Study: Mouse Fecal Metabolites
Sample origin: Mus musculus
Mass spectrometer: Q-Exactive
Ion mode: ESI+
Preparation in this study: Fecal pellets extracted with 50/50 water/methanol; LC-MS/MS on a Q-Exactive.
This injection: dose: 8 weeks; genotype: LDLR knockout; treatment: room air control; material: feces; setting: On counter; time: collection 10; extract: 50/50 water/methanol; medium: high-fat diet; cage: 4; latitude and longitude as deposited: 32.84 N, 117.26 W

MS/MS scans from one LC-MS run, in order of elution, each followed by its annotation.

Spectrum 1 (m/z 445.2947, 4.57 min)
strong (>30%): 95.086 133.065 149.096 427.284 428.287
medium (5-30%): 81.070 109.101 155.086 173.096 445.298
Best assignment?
Best ion formula, uncertain: C27H41O5+.
Ranked candidates for C27H40O5 [M+H]+: calcitriol 26,23-lactone, C=C1C(=CC=C2CCCC3(C)C2CCC3C(C)CC2CC(C)(O)C(=O)O2)CC(O)CC1O, p=0.11; none of these, p=0.89
Assigned peaks: 81.070: C6H9+; 95.086: C7H11+; 109.101: C8H13+; 133.065: C9H9O+; 149.096: C10H13O+; 155.086: C12H11+; 173.096: C12H13O+; 427.284: C27H39O4+ loss of H2O; 445.298: precursor

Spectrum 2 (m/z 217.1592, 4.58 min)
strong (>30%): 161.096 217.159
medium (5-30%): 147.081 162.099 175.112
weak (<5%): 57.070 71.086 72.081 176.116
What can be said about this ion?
The ion is C15H21O+.
Assigned peaks: 147.081: C10H11O+ loss of C5H10; 161.096: C11H13O+ loss of C4H8; 175.112: C12H15O+ loss of C3H6; 217.159: precursor

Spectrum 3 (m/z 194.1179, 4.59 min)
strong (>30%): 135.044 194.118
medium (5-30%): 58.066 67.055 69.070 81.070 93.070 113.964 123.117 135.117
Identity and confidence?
The ion is C11H16NO2+.
Ranked candidates for C11H16NO2 [M]+: (4-carboxyphenyl)methyl-trimethylazanium, C[N+](C)(C)Cc1ccc(C(=O)O)cc1, p=0.30; none of these, p=0.70
Assigned peaks: 58.066: C3H8N+ loss of C8H8O2; 67.055: C5H7+ loss of C6H9NO2; 69.070: C5H9+ loss of C6H7NO2; 81.070: C6H9+ loss of C5H7NO2; 93.070: C7H9+ loss of C4H7NO2; 123.117: C9H15+ loss of C2HNO2; 135.044: C8H7O2+ loss of C3H9N; 135.117: C10H15+ loss of CHNO2; 194.118: precursor
